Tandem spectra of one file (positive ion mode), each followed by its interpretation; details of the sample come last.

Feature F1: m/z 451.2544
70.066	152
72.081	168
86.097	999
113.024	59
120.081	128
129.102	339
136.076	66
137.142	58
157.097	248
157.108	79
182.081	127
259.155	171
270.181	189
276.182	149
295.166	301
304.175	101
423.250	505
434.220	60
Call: Ion C22H35N4O6+, likely [M+H]+ of C22H34N4O6; structure open. Confidence 0.95. RT = 7.0 min

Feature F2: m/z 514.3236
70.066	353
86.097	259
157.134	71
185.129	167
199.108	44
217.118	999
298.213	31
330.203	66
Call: Ion C24H44N5O7+, likely [M+H]+ of C24H43N5O7; structure open. Confidence 0.98. RT = 7.2 min

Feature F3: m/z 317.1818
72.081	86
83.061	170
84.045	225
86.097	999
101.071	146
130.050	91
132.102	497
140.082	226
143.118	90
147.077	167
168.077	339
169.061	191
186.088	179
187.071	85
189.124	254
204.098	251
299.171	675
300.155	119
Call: Ion C13H25N4O5+, likely [M+H]+ of C13H24N4O5; structure open. Confidence 0.97. RT = 4.2 min

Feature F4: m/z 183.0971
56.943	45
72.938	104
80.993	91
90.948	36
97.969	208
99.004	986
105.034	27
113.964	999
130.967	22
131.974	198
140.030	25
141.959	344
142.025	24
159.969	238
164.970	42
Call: Unassigned. RT = 4.7 min

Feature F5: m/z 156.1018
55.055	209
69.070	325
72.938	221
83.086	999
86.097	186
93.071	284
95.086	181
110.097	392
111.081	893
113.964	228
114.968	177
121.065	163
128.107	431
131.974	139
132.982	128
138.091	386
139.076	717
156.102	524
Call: Composition C8H14NO2+; not identified further. Confidence 1.00. RT = 7.2 min

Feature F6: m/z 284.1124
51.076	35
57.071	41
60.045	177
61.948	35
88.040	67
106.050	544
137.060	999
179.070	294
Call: Ion C13H18NO6+, likely [M+H]+ of C13H17NO6; structure open. Confidence 0.98. RT = 7.3 min.
Candidates for C13H17NO6 [M+H]+, with the chance of each: COc1cc(CCC(=O)NC(CO)C(=O)O)ccc1O (44%); other (56%)

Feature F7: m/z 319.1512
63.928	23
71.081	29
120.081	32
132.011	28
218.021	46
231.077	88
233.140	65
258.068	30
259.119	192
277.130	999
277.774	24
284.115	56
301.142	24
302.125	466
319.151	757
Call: Tentative composition C14H19N6O3+. Confidence 0.77. RT = 6.3 min

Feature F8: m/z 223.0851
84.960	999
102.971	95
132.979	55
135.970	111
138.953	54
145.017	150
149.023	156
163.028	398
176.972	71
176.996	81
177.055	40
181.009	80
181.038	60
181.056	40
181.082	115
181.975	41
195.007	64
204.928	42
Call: No confident match or formula. RT = 4.6 min

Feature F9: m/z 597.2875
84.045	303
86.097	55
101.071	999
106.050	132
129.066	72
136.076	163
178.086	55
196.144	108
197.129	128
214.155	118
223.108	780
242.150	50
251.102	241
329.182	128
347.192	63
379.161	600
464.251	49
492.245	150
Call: Ion C26H41N6O10+, likely [M+H]+ of C26H40N6O10; structure open. Confidence 0.98. RT = 6.2 min.
Candidates for C26H40N6O10 [M+H]+, with the chance of each: CCC(C)C(NC(=O)C(CCC(N)=O)NC(=O)C(Cc1ccc(O)cc1)NC(=O)C(N)CO)C(=O)NC(CO)C(=O)O (in silico) (7%); CC(C)CC(NC(=O)C(CCC(N)=O)NC(=O)C(Cc1ccc(O)cc1)NC(=O)C(N)CO)C(=O)NC(CO)C(=O)O (in silico) (6%); other (87%)

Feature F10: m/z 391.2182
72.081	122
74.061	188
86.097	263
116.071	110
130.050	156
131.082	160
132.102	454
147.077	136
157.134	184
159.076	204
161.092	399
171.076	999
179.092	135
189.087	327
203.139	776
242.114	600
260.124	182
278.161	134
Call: Tentative composition C16H31N4O7+. Confidence 0.89. RT = 4.2 min

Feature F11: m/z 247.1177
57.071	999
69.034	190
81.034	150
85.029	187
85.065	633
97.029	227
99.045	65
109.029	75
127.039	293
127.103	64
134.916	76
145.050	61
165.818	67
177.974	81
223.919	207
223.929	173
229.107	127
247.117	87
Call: Composition C11H19O6+; not identified further. Confidence 1.00. RT = 7.0 min

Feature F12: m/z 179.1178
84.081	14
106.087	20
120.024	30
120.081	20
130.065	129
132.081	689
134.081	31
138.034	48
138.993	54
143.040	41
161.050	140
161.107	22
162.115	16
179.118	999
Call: Composition C10H15N2O+; not identified further. Class: Pyridines and derivatives. Confidence 1.00. RT = 3.8 min

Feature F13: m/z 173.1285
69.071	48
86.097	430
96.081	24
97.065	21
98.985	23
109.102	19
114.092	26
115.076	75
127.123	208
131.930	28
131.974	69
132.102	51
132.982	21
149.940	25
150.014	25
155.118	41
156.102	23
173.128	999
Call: Composition C8H17N2O2+; not identified further. Class: Carboxylic acids and derivatives. Confidence 1.00. RT = 4.2 min

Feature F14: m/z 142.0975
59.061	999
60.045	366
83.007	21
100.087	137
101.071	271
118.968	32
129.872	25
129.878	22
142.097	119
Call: Ion C6H12N3O+, likely [M+H]+ of C6H11N3O; structure open. Confidence 0.93. RT = 7.0 min

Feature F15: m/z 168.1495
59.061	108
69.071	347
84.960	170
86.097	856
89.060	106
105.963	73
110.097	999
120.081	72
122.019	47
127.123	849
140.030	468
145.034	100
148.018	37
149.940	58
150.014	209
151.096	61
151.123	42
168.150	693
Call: Composition C9H18N3+; not identified further. Confidence 0.98. RT = 4.2 min

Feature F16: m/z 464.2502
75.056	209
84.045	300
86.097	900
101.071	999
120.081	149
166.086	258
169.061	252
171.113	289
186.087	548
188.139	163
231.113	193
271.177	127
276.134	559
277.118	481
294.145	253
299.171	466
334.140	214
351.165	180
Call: Ion C22H34N5O6+, likely [M+H]+ of C22H33N5O6; structure open. Confidence 0.99. RT = 6.7 min.
Candidates for C22H33N5O6 [M+H]+, with the chance of each: CCC(C)C(N)C(=O)NCC(=O)NC(CCC(N)=O)C(=O)NC(Cc1ccccc1)C(=O)O (in silico) (10%); CC(C)CC(N)C(=O)NCC(=O)NC(CCC(N)=O)C(=O)NC(Cc1ccccc1)C(=O)O (in silico) (7%); other (83%)

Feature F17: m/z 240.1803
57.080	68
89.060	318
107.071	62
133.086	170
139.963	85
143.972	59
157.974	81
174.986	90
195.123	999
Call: Ion C10H26NO5+, likely [M+NH4]+ of C10H22O5; structure open. Confidence 0.93. RT = 6.2 min.
Candidates for C10H22O5 [M+NH4]+, with the chance of each: 3,6,9,12-Tetraoxatetradecan-1-ol, CCOCCOCCOCCOCCO (55%); other (45%)

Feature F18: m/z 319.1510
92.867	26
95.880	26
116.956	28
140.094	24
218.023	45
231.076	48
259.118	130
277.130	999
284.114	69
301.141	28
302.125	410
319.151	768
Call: Tentative composition C14H19N6O3+. Confidence 0.77. RT = 6.0 min

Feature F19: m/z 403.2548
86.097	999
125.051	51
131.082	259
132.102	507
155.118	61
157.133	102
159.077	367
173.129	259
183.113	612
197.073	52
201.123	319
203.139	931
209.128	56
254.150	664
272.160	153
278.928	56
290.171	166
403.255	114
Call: Ion C18H35N4O6+, likely [M+H]+ of C18H34N4O6; structure open. Confidence 0.99. RT = 6.7 min

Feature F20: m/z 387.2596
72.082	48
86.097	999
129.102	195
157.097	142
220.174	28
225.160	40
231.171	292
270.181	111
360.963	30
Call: Ion C18H35N4O5+, likely [M+H]+ of C18H34N4O5; structure open. Confidence 0.98. RT = 6.7 min

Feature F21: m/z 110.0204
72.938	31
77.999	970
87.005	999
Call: Not annotated. RT = 6.2 min

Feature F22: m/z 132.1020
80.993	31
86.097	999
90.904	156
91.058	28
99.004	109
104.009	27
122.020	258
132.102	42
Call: Ion C6H14NO2+, likely [M+H]+ of C6H13NO2; structure open. Confidence 0.98. RT = 4.1 min.
Candidates for C6H13NO2 [M+H]+, with the chance of each: Leucine, CC(C)CC(N)C(=O)O (30%); Isoleucine, CCC(C)C(N)C(=O)O (13%); Norleucine, CCCCC(N)C(=O)O (3%); other (54%)

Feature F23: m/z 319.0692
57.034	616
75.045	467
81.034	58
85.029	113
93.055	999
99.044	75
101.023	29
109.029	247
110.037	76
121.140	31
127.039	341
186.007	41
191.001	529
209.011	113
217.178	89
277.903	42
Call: Ion C9H19O10S+, likely [M+H]+ of C9H18O10S; structure open. Confidence 0.98. RT = 4.0 min.
Candidates for C9H18O10S [M+H]+, with the chance of each: O=S(=O)(O)CC1OC(OCC(O)CO)C(O)C(O)C1O (48%); O=S(=O)(O)CC1OC(OC(CO)CO)C(O)C(O)C1O (12%); other (40%)

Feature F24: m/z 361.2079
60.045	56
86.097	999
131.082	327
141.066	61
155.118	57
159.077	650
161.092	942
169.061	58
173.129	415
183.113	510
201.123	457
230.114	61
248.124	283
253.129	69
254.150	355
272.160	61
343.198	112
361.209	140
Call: Ion C15H29N4O6+, likely [M+H]+ of C15H28N4O6; structure open. Confidence 0.99. RT = 4.2 min.
Candidates for C15H28N4O6 [M+H]+, with the chance of each: CC(C)CC(N)C(=O)NC(CO)C(=O)NC(C)C(=O)NC(C)C(=O)O (in silico) (5%); CCC(C)C(N)C(=O)NC(CO)C(=O)NC(C)C(=O)NC(C)C(=O)O (in silico) (5%); other (90%)

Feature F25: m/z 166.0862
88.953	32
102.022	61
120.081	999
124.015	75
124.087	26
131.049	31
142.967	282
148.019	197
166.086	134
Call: Ion C9H12NO2+, likely [M+H]+ of C9H11NO2; structure open. Class: Carboxylic acids and derivatives. Confidence 0.95. RT = 5.8 min.
Candidates for C9H11NO2 [M+H]+, with the chance of each: Phenylalanine, NC(Cc1ccccc1)C(=O)O (44%); other (56%)

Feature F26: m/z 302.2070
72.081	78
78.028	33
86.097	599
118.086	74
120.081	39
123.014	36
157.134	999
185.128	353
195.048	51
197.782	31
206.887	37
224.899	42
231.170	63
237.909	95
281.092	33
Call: Ion C14H28N3O4+, likely [M+H]+ of C14H27N3O4; structure open. Confidence 0.98. RT = 6.3 min.
Candidates for C14H27N3O4 [M+H]+, with the chance of each: Ala-Ile-Val, CCC(C)C(NC(=O)C(C)N)C(=O)NC(C(=O)O)C(C)C (56%); Ala-Leu-Val, CC(C)CC(NC(=O)C(C)N)C(=O)NC(C(=O)O)C(C)C (6%); other (38%)

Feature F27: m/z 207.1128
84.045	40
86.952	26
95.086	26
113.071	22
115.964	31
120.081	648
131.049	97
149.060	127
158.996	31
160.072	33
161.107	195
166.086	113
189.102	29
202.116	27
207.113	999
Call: Ion C11H15N2O2+, likely [M+H]+ of C11H14N2O2; structure open. Class: Carboxylic acids and derivatives. Confidence 0.97. RT = 6.3 min.
Candidates for C11H14N2O2 [M+H]+, with the chance of each: CC(=N)NC(Cc1ccccc1)C(=O)O (in silico) (20%); other (80%)

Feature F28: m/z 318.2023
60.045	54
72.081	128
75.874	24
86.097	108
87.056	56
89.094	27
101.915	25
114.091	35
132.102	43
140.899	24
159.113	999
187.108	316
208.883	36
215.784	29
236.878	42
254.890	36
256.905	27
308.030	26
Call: Ion C14H28N3O5+, likely [M+H]+ of C14H27N3O5; structure open. Confidence 0.99. RT = 5.7 min.
Candidates for C14H27N3O5 [M+H]+, with the chance of each: Ser-Val-Leu, CC(C)CC(NC(=O)C(NC(=O)C(N)CO)C(C)C)C(=O)O (7%); Ser-Val-Ile, CCC(C)C(NC(=O)C(NC(=O)C(N)CO)C(C)C)C(=O)O (7%); other (86%)

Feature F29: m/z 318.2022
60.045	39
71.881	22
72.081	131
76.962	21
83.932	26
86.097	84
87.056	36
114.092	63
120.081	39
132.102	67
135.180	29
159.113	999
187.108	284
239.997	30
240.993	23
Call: Ion C14H28N3O5+, likely [M+H]+ of C14H27N3O5; structure open. Confidence 1.00. RT = 6.2 min.
Candidates for C14H27N3O5 [M+H]+, with the chance of each: Ser-Val-Leu, CC(C)CC(NC(=O)C(NC(=O)C(N)CO)C(C)C)C(=O)O (8%); Ser-Val-Ile, CCC(C)C(NC(=O)C(NC(=O)C(N)CO)C(C)C)C(=O)O (8%); other (84%)

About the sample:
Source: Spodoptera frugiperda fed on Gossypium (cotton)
Mass spectrometer: Q Exactive
Preparation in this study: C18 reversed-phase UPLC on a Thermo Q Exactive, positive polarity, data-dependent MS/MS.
Material: larval faeces
Method: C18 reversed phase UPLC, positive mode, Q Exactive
Dataset: Massive Cotton pos gutcontent faeces
